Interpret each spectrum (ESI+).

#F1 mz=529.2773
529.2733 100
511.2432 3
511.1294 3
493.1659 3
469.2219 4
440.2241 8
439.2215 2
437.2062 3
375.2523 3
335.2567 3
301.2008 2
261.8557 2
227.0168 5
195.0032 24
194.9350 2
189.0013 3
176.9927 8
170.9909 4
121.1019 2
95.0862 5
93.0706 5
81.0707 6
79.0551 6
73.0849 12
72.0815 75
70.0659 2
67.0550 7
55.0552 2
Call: Unassigned. CE 27.5.

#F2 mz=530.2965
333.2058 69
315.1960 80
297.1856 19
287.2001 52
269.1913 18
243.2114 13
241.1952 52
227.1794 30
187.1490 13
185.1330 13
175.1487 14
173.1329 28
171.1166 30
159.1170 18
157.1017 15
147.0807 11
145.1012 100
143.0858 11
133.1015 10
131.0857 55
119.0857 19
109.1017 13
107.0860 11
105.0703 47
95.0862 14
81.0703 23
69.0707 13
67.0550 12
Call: Ion formula probably C26H44NO10+. Estimated probability 0.89. CE 27.5.
Peaks:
  67.0550 = C5H7+
  69.0707 = C5H9+
  81.0703 = C6H9+
  95.0862 = C7H11+
  105.0703 = C8H9+
  107.0860 = C8H11+
  109.1017 = C8H13+
  119.0857 = C9H11+
  131.0857 = C10H11+
  133.1015 = C10H13+
  143.0858 = C11H11+
  145.1012 = C11H13+
  147.0807 = C10H11O+
  157.1017 = C12H13+
  159.1170 = C12H15+
  171.1166 = C13H15+
  173.1329 = C13H17+
  175.1487 = C13H19+
  185.1330 = C14H17+
  187.1490 = C14H19+
  227.1794 = C17H23+
  241.1952 = C18H25+
  243.2114 = C18H27+
  269.1913 = C19H25O+
  287.2001 = C19H27O2+
  333.2058 = C20H29O4+

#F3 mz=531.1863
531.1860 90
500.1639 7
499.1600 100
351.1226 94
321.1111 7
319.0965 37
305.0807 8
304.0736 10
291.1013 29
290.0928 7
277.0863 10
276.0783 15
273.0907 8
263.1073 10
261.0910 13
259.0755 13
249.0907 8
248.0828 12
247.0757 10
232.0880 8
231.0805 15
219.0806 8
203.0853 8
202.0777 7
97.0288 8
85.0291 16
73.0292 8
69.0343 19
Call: Ion formula probably C27H31O11+. Estimated probability 0.83. CE 27.5.
Peaks:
  69.0343 = C4H5O+
  73.0292 = C3H5O2+
  85.0291 = C4H5O2+
  97.0288 = C5H5O2+
  203.0853 = C16H11+
  219.0806 = C16H11O+
  231.0805 = C17H11O+
  247.0757 = C17H11O2+
  248.0828 = C17H12O2+•
  249.0907 = C17H13O2+
  259.0755 = C18H11O2+
  261.0910 = C18H13O2+
  263.1073 = C18H15O2+
  273.0907 = C19H13O2+
  276.0783 = C18H12O3+•
  277.0863 = C18H13O3+
  291.1013 = C19H15O3+
  304.0736 = C19H12O4+•
  305.0807 = C19H13O4+
  319.0965 = C20H15O4+
  351.1226 = C21H19O5+
  499.1600 = C26H27O10+
  531.1860 = C27H31O11+ precursor

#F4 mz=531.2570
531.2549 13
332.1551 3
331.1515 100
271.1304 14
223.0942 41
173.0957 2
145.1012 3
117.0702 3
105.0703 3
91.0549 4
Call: Likely formula C27H40O9 ([M+Na]+, ion C27H40NaO9+). Likely class: Prenol lipids. Estimated probability 0.99. CE 27.5.
Peaks:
  223.0942 = C10H16NaO4+
  271.1304 = C15H20NaO3+
  331.1515 = C17H24NaO5+
  531.2549 = C27H40NaO9+ precursor

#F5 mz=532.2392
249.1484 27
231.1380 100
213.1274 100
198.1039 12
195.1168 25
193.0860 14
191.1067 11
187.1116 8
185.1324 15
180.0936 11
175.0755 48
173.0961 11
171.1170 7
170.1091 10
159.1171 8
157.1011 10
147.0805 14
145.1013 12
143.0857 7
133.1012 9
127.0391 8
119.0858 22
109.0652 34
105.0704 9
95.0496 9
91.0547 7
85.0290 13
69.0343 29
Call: Likely formula C24H34O12 ([M+NH4]+, ion C24H38NO12+). Estimated probability 0.97. CE 27.5.
Peaks:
  69.0343 = C4H5O+
  85.0290 = C4H5O2+
  91.0547 = C7H7+
  95.0496 = C6H7O+
  105.0704 = C8H9+
  109.0652 = C7H9O+
  119.0858 = C9H11+
  127.0391 = C6H7O3+
  133.1012 = C10H13+
  143.0857 = C11H11+
  145.1013 = C11H13+
  147.0805 = C10H11O+
  157.1011 = C12H13+
  159.1171 = C12H15+
  170.1091 = C13H14+•
  171.1170 = C13H15+
  173.0961 = C12H13O+
  175.0755 = C11H11O2+
  180.0936 = C14H12+•
  185.1324 = C14H17+
  187.1116 = C13H15O+
  191.1067 = C12H15O2+
  193.0860 = C11H13O3+
  195.1168 = C15H15+
  198.1039 = C14H14O+•
  213.1274 = C15H17O+
  231.1380 = C15H19O2+
  249.1484 = C15H21O3+

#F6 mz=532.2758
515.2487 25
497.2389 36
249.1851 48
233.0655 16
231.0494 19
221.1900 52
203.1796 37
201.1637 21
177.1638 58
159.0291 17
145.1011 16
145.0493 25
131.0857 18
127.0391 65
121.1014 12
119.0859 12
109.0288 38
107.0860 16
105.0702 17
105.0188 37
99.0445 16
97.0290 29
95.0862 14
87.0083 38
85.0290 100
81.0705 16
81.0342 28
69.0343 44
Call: Likely formula C25H38O11 ([M+NH4]+, ion C25H42NO11+). Estimated probability 0.96. CE 27.5.
Peaks:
  69.0343 = C4H5O+
  81.0342 = C5H5O+
  81.0705 = C6H9+
  85.0290 = C4H5O2+
  87.0083 = C3H3O3+
  95.0862 = C7H11+
  97.0290 = C5H5O2+
  99.0445 = C5H7O2+
  105.0188 = C3H5O4+
  105.0702 = C8H9+
  107.0860 = C8H11+
  109.0288 = C6H5O2+
  119.0859 = C9H11+
  121.1014 = C9H13+
  127.0391 = C6H7O3+
  131.0857 = C10H11+
  145.0493 = C6H9O4+
  145.1011 = C11H13+
  159.0291 = C6H7O5+
  177.1638 = C13H21+
  201.1637 = C15H21+
  203.1796 = C15H23+
  221.1900 = C15H25O+
  231.0494 = C9H11O7+
  233.0655 = C9H13O7+
  249.1851 = C16H25O2+
  497.2389 = C25H37O10+
  515.2487 = C25H39O11+

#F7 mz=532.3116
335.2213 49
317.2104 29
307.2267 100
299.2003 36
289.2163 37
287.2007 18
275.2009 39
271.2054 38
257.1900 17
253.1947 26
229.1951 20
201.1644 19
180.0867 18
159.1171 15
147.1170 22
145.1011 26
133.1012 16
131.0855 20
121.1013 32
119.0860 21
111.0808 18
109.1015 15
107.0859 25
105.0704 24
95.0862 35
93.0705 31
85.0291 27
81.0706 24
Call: Likely formula C26H42O10 ([M+NH4]+, ion C26H46NO10+). Likely class: Prenol lipids. Estimated probability 0.99. CE 27.5.
Peaks:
  81.0706 = C6H9+
  85.0291 = C4H5O2+
  93.0705 = C7H9+
  95.0862 = C7H11+
  105.0704 = C8H9+
  107.0859 = C8H11+
  109.1015 = C8H13+
  111.0808 = C7H11O+
  119.0860 = C9H11+
  121.1013 = C9H13+
  131.0855 = C10H11+
  133.1012 = C10H13+
  145.1011 = C11H13+
  147.1170 = C11H15+
  159.1171 = C12H15+
  180.0867 = C6H14NO5+
  201.1644 = C15H21+
  229.1951 = C17H25+
  253.1947 = C19H25+
  257.1900 = C18H25O+
  271.2054 = C19H27O+
  275.2009 = C18H27O2+
  287.2007 = C19H27O2+
  289.2163 = C19H29O2+
  307.2267 = C19H31O3+
  335.2213 = C20H31O4+

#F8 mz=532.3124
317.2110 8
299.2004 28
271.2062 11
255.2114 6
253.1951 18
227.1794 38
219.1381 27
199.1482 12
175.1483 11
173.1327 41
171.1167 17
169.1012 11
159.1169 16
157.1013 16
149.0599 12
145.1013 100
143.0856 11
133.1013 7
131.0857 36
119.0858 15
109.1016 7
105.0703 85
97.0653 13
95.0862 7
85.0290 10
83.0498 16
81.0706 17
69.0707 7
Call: Likely formula C26H42O10 ([M+NH4]+, ion C26H46NO10+). Estimated probability 0.99. CE 27.5.
Peaks:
  69.0707 = C5H9+
  81.0706 = C6H9+
  83.0498 = C5H7O+
  85.0290 = C4H5O2+
  95.0862 = C7H11+
  97.0653 = C6H9O+
  105.0703 = C8H9+
  109.1016 = C8H13+
  119.0858 = C9H11+
  131.0857 = C10H11+
  133.1013 = C10H13+
  143.0856 = C11H11+
  145.1013 = C11H13+
  149.0599 = C9H9O2+
  157.1013 = C12H13+
  159.1169 = C12H15+
  169.1012 = C13H13+
  171.1167 = C13H15+
  173.1327 = C13H17+
  175.1483 = C13H19+
  199.1482 = C15H19+
  219.1381 = C14H19O2+
  227.1794 = C17H23+
  253.1951 = C19H25+
  255.2114 = C19H27+
  271.2062 = C19H27O+

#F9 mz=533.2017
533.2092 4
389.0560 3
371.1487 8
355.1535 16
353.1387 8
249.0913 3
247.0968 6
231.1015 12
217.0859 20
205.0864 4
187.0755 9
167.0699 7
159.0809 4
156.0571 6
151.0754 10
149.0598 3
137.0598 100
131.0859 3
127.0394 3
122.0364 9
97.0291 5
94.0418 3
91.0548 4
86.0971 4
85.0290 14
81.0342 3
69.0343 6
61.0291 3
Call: The ion is C27H33O11+. Estimated probability 0.99. CE 27.5.
Peaks:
  69.0343 = C4H5O+
  85.0290 = C4H5O2+
  97.0291 = C5H5O2+
  137.0598 = C8H9O2+
  151.0754 = C9H11O2+
  159.0809 = C11H11O+
  167.0699 = C9H11O3+
  187.0755 = C12H11O2+
  217.0859 = C13H13O3+
  231.1015 = C14H15O3+
  247.0968 = C14H15O4+
  353.1387 = C21H21O5+
  355.1535 = C21H23O5+
  371.1487 = C21H23O6+

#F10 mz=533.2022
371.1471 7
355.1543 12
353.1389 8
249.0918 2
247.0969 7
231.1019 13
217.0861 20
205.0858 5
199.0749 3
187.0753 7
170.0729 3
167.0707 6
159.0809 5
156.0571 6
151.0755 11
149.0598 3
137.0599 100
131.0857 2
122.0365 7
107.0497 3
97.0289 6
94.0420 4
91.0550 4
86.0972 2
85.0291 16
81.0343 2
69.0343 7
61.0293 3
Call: The ion is C27H33O11+. Estimated probability 0.99. CE 27.5.
Peaks:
  69.0343 = C4H5O+
  85.0291 = C4H5O2+
  91.0550 = C7H7+
  97.0289 = C5H5O2+
  137.0599 = C8H9O2+
  151.0755 = C9H11O2+
  159.0809 = C11H11O+
  167.0707 = C9H11O3+
  187.0753 = C12H11O2+
  205.0858 = C12H13O3+
  217.0861 = C13H13O3+
  231.1019 = C14H15O3+
  247.0969 = C14H15O4+
  353.1389 = C21H21O5+
  355.1543 = C21H23O5+

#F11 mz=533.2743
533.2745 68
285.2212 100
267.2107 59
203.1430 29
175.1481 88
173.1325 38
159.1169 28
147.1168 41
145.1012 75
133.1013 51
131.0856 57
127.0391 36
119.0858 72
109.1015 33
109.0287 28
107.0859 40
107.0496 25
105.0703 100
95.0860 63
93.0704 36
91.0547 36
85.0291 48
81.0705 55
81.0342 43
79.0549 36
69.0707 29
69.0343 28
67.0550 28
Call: The ion is C29H41O9+. Estimated probability 0.98. CE 27.5.
Peaks:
  67.0550 = C5H7+
  69.0343 = C4H5O+
  69.0707 = C5H9+
  79.0549 = C6H7+
  81.0342 = C5H5O+
  81.0705 = C6H9+
  85.0291 = C4H5O2+
  91.0547 = C7H7+
  93.0704 = C7H9+
  95.0860 = C7H11+
  105.0703 = C8H9+
  107.0496 = C7H7O+
  107.0859 = C8H11+
  109.0287 = C6H5O2+
  109.1015 = C8H13+
  119.0858 = C9H11+
  127.0391 = C6H7O3+
  131.0856 = C10H11+
  133.1013 = C10H13+
  145.1012 = C11H13+
  147.1168 = C11H15+
  159.1169 = C12H15+
  173.1325 = C13H17+
  175.1481 = C13H19+
  203.1430 = C14H19O+
  267.2107 = C20H27+
  285.2212 = C20H29O+
  533.2745 = C29H41O9+ precursor

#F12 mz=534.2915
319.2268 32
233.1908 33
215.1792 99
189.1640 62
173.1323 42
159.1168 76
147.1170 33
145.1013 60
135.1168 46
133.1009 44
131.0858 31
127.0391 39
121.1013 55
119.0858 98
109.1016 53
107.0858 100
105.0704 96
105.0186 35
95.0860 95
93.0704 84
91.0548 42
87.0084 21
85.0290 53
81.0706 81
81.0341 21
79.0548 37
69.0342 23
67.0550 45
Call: Likely formula C25H40O11 ([M+NH4]+, ion C25H44NO11+). Estimated probability 0.95. CE 27.5.
Peaks:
  67.0550 = C5H7+
  69.0342 = C4H5O+
  79.0548 = C6H7+
  81.0341 = C5H5O+
  81.0706 = C6H9+
  85.0290 = C4H5O2+
  87.0084 = C3H3O3+
  91.0548 = C7H7+
  93.0704 = C7H9+
  95.0860 = C7H11+
  105.0186 = C3H5O4+
  105.0704 = C8H9+
  107.0858 = C8H11+
  109.1016 = C8H13+
  119.0858 = C9H11+
  121.1013 = C9H13+
  127.0391 = C6H7O3+
  131.0858 = C10H11+
  133.1009 = C10H13+
  135.1168 = C10H15+
  145.1013 = C11H13+
  147.1170 = C11H15+
  159.1168 = C12H15+
  173.1323 = C13H17+
  189.1640 = C14H21+
  215.1792 = C16H23+
  233.1908 = C16H25O+
  319.2268 = C20H31O3+

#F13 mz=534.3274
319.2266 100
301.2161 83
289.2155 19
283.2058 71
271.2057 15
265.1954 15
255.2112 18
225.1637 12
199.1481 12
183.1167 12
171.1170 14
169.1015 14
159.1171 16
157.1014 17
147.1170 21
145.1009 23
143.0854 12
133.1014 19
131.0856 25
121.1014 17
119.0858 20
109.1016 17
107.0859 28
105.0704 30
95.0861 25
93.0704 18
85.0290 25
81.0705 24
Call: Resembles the [M+NH4]+ spectrum of Atractyloside A (CC(C)(OC1OC(CO)C(O)C(O)C1O)C1CCC(O)(CO)C2CC(=O)C(C)(O)C2C1, m/z 466.2647); the precursor differs by +C5H8. That gives C26H44O10 ([M+NH4]+). Treat the relationship as a lead only. CE 27.5.
Peaks:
  81.0705 = C6H9+
  85.0290 = C4H5O2+
  93.0704 = C7H9+
  95.0861 = C7H11+
  105.0704 = C8H9+
  107.0859 = C8H11+
  109.1016 = C8H13+
  119.0858 = C9H11+
  121.1014 = C9H13+
  131.0856 = C10H11+
  133.1014 = C10H13+
  143.0854 = C11H11+
  145.1009 = C11H13+
  147.1170 = C11H15+
  159.1171 = C12H15+
  183.1167 = C14H15+
  199.1481 = C15H19+
  255.2112 = C19H27+
  265.1954 = C20H25+
  271.2057 = C19H27O+
  283.2058 = C20H27O+

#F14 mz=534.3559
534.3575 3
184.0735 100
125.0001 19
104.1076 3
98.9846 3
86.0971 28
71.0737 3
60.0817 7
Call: lysophosphatidylcholine; LPC 19:2; C27H52NO7P; [M+H]+. CE 27.5.
Peaks:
  60.0817 = C3H10N+
  86.0971 = C5H12N+
  125.0001 = C2H6O4P+
  184.0735 = C5H15NO4P+
  534.3575 = C27H53NO7P+ precursor

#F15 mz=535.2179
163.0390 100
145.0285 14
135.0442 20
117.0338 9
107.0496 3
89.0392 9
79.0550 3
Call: Ion formula probably C27H35O11+. Estimated probability 0.87. CE 27.5.
Peaks:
  89.0392 = C7H5+
  117.0338 = C8H5O+
  135.0442 = C8H7O2+
  145.0285 = C9H5O2+
  163.0390 = C9H7O3+

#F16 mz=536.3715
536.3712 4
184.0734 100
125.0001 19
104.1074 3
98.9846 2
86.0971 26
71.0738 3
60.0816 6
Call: LPC 19:1, C27H54NO7P, [M+H]+; lysophosphatidylcholine by its class-specific fragments. The chain is known only by its carbons and double bonds. CE 27.5.
Peaks:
  60.0816 = C3H10N+
  86.0971 = C5H12N+
  125.0001 = C2H6O4P+
  184.0734 = C5H15NO4P+
  536.3712 = C27H55NO7P+ precursor

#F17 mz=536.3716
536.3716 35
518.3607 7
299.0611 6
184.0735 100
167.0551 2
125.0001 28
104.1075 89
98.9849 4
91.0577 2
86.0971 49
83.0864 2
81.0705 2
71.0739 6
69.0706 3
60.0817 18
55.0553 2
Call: Level 3: LPC 19:1 | C27H54NO7P | [M+H]+. Double-bond position and branching are not determined. CE 27.5.
Peaks:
  60.0817 = C3H10N+
  86.0971 = C5H12N+
  98.9849 = H4O4P+
  104.1075 = C5H14NO+
  125.0001 = C2H6O4P+
  184.0735 = C5H15NO4P+
  518.3607 = C27H53NO6P+
  536.3716 = C27H55NO7P+ precursor

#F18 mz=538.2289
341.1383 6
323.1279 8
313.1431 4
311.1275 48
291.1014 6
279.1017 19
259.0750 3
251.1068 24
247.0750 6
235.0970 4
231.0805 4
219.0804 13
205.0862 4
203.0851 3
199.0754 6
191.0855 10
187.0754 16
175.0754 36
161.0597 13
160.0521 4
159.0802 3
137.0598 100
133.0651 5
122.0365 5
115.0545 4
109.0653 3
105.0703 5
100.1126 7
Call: The ion is C26H36NO11+. Likely class: 2-arylbenzofuran flavonoids. Estimated probability 1.00. CE 27.5.
Peaks:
  105.0703 = C8H9+
  133.0651 = C9H9O+
  137.0598 = C8H9O2+
  161.0597 = C10H9O2+
  175.0754 = C11H11O2+
  187.0754 = C12H11O2+
  191.0855 = C15H11+
  199.0754 = C13H11O2+
  219.0804 = C16H11O+
  231.0805 = C17H11O+
  247.0750 = C17H11O2+
  251.1068 = C17H15O2+
  279.1017 = C18H15O3+
  291.1014 = C19H15O3+
  311.1275 = C19H19O4+
  341.1383 = C20H21O5+

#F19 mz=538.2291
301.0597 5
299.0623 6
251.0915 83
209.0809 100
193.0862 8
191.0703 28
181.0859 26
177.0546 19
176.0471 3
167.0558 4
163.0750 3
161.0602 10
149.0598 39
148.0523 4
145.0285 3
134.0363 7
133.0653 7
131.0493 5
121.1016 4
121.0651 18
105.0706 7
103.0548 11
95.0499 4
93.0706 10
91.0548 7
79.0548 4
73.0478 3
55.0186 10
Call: Likely formula C26H32O11 ([M+NH4]+, ion C26H36NO11+). Estimated probability 0.98. CE 27.5.
Peaks:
  55.0186 = C3H3O+
  91.0548 = C7H7+
  93.0706 = C7H9+
  103.0548 = C8H7+
  105.0706 = C8H9+
  121.0651 = C8H9O+
  131.0493 = C9H7O+
  133.0653 = C9H9O+
  149.0598 = C9H9O2+
  161.0602 = C10H9O2+
  167.0558 = C5H11O6+
  177.0546 = C10H9O3+
  181.0859 = C10H13O3+
  191.0703 = C11H11O3+
  193.0862 = C11H13O3+
  209.0809 = C11H13O4+
  251.0915 = C13H15O5+
  299.0623 = C9H15O11+

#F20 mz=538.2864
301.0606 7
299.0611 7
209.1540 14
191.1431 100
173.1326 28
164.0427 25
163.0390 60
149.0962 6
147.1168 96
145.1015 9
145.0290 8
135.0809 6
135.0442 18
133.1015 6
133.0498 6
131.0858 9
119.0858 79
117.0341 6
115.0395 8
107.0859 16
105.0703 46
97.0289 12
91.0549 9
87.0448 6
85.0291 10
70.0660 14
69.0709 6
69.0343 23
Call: Likely formula C24H40O12 ([M+NH4]+, ion C24H44NO12+). Estimated probability 0.94. CE 27.5.
Peaks:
  69.0343 = C4H5O+
  69.0709 = C5H9+
  85.0291 = C4H5O2+
  87.0448 = C4H7O2+
  91.0549 = C7H7+
  97.0289 = C5H5O2+
  105.0703 = C8H9+
  107.0859 = C8H11+
  115.0395 = C5H7O3+
  117.0341 = C8H5O+
  119.0858 = C9H11+
  131.0858 = C10H11+
  133.0498 = C5H9O4+
  133.1015 = C10H13+
  135.0442 = C8H7O2+
  135.0809 = C9H11O+
  145.0290 = C9H5O2+
  145.1015 = C11H13+
  147.1168 = C11H15+
  149.0962 = C10H13O+
  163.0390 = C9H7O3+
  173.1326 = C13H17+
  191.1431 = C13H19O+
  209.1540 = C13H21O2+
  299.0611 = C9H15O11+

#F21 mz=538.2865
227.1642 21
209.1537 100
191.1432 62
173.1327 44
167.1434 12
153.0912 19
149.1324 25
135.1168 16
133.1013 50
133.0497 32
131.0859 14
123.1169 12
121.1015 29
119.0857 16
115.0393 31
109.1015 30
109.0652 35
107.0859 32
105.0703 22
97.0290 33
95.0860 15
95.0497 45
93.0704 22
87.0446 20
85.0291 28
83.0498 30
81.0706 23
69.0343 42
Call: Likely formula C24H40O12 ([M+NH4]+, ion C24H44NO12+). Estimated probability 0.96. CE 27.5.
Peaks:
  69.0343 = C4H5O+
  81.0706 = C6H9+
  83.0498 = C5H7O+
  85.0291 = C4H5O2+
  87.0446 = C4H7O2+
  93.0704 = C7H9+
  95.0497 = C6H7O+
  95.0860 = C7H11+
  97.0290 = C5H5O2+
  105.0703 = C8H9+
  107.0859 = C8H11+
  109.0652 = C7H9O+
  109.1015 = C8H13+
  115.0393 = C5H7O3+
  119.0857 = C9H11+
  121.1015 = C9H13+
  123.1169 = C9H15+
  131.0859 = C10H11+
  133.0497 = C5H9O4+
  133.1013 = C10H13+
  135.1168 = C10H15+
  149.1324 = C11H17+
  153.0912 = C9H13O2+
  167.1434 = C11H19O+
  173.1327 = C13H17+
  191.1432 = C13H19O+
  209.1537 = C13H21O2+
  227.1642 = C13H23O3+

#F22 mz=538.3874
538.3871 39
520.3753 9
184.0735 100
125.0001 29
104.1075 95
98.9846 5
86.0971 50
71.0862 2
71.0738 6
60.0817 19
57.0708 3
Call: [M+H]+ of LPC 19:0, C27H56NO7P (rule-based lipid annotation). The spectrum gives chain length, not branching or attachment site. CE 27.5.
Peaks:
  60.0817 = C3H10N+
  86.0971 = C5H12N+
  98.9846 = H4O4P+
  104.1075 = C5H14NO+
  125.0001 = C2H6O4P+
  184.0735 = C5H15NO4P+
  520.3753 = C27H55NO6P+
  538.3871 = C27H57NO7P+ precursor

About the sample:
Organism listed for the study: Sagittaria trifolia
MS platform: Q Exactive
Title: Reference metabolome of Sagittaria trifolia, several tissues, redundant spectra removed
